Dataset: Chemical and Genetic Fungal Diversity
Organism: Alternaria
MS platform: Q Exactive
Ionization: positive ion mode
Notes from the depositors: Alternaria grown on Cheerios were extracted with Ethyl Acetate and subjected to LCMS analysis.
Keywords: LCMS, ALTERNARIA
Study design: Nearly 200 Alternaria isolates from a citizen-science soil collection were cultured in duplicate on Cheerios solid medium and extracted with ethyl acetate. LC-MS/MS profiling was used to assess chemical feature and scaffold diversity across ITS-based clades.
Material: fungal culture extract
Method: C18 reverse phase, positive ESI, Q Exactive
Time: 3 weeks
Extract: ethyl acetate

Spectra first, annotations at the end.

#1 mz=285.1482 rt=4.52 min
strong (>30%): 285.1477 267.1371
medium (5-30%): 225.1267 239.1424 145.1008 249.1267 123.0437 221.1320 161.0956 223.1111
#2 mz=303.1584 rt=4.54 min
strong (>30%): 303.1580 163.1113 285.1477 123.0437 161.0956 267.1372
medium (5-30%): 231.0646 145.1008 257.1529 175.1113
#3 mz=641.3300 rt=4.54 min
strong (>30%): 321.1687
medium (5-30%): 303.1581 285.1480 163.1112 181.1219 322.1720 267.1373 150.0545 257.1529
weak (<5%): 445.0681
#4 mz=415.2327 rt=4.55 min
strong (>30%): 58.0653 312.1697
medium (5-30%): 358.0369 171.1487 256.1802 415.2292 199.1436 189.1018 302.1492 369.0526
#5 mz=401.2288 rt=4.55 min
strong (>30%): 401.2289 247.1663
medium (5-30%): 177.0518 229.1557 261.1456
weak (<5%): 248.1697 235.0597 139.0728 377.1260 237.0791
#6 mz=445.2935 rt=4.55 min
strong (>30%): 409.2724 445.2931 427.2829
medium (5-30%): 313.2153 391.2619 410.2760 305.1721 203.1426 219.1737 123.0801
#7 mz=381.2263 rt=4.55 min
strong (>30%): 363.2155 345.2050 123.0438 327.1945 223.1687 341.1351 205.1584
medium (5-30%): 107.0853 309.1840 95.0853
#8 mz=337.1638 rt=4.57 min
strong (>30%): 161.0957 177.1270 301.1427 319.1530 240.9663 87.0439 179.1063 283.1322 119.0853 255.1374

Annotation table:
1 (285.1482): Ion formula C18H21O3+; adduct and structure open. Confidence 1.00.
Peak formulas, by exact mass: 123.0437 C7H7O2+; 145.1008 C11H13+; 161.0956 C11H13O+; 221.1320 C17H17+ loss of CH2O2 + H2O; 223.1111 C16H15O+ loss of C2H6O2; 225.1267 C16H17O+ loss of C2H4O2; 239.1424 C17H19O+ loss of CH2O2; 249.1267 C18H17O+ loss of 2 H2O; 267.1371 C18H19O2+ loss of H2O; 285.1477 C18H21O3+ precursor
2 (303.1584): Ion formula C18H23O4+; adduct and structure open. Confidence 1.00.
Peak formulas, by exact mass: 123.0437 C7H7O2+; 145.1008 C11H13+; 161.0956 C11H13O+; 163.1113 C11H15O+; 175.1113 C12H15O+; 231.0646 C13H11O4+ loss of C5H12; 257.1529 C17H21O2+ loss of CH2O2; 267.1372 C18H19O2+ loss of 2 H2O; 285.1477 C18H21O3+ loss of H2O; 303.1580 C18H23O4+ precursor
3 (641.3300): Ion formula C36H49O10+; adduct and structure open. Confidence 0.93.
Peak formulas, by exact mass: 163.1112 C11H15O+; 181.1219 C11H17O2+; 257.1529 C17H21O2+; 267.1373 C18H19O2+; 285.1480 C18H21O3+; 303.1581 C18H23O4+; 321.1687 C18H25O5+
4 (415.2327): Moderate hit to Tentoxin, CC(C)CC1NC(=O)C(C)N(C)C(=O)CNC(=O)C(=Cc2ccccc2)N(C)C1=O; C22H30N4O4 as [M+H]+. The formula is firmer than the structure. Compound class: Carboxylic acids and derivatives.
Peak formulas, by exact mass: 58.0653 C3H8N+; 171.1487 C9H19N2O+; 189.1018 C11H13N2O+; 199.1436 C10H19N2O2+; 256.1802 C16H22N3+; 302.1492 C16H20N3O3+; 312.1697 C18H22N3O2+; 415.2292 C22H31N4O4+ precursor
5 (401.2288): Ion C22H34NaO5+, likely [M+Na]+ of C22H34O5; structure open. Class: Prenol lipids.
Peak formulas, by exact mass: 139.0728 C6H12NaO2+; 177.0518 C8H10NaO3+; 229.1557 C14H22NaO+; 247.1663 C14H24NaO2+; 261.1456 C14H22NaO3+; 401.2289 C22H34NaO5+ precursor
6 (445.2935): Ion formula C27H41O5+; adduct and structure open.
Peak formulas, by exact mass: 123.0801 C8H11O+; 203.1426 C14H19O+; 219.1737 C15H23O+; 313.2153 C21H29O2+; 391.2619 C27H35O2+ loss of 3 H2O; 409.2724 C27H37O3+ loss of 2 H2O; 427.2829 C27H39O4+ loss of H2O; 445.2931 C27H41O5+ precursor
7 (381.2263): Ion formula C21H33O6+; adduct and structure open.
Peak formulas, by exact mass: 95.0853 C7H11+; 107.0853 C8H11+; 123.0438 C7H7O2+; 205.1584 C14H21O+; 223.1687 C14H23O2+; 309.1840 C21H25O2+ loss of H8O4; 327.1945 C21H27O3+ loss of 3 H2O; 345.2050 C21H29O4+ loss of 2 H2O; 363.2155 C21H31O5+ loss of H2O
8 (337.1638): Ion C18H25O6+, likely [M+H]+ of C18H24O6; structure open. Confidence 0.75.
Candidates for C18H24O6 [M+H]+, with the chance of each: Dihydrotetrodecamycin, CC1OC(=O)C2=C1OC1C(O)C3(O)CCCCC3C(C)(C2=O)C1C, p=0.05; CC(CCC(=O)O)C1=CCC2(C)OC3=C(CC12)C(=O)C(O)CC3O (in silico), p=0.03; other, p=0.92
Peak formulas, by exact mass: 87.0439 C4H7O2+; 119.0853 C9H11+; 161.0957 C11H13O+; 177.1270 C12H17O+; 179.1063 C11H15O2+; 255.1374 C17H19O2+ loss of CH6O4; 283.1322 C18H19O3+ loss of 3 H2O; 301.1427 C18H21O4+ loss of 2 H2O; 319.1530 C18H23O5+ loss of H2O
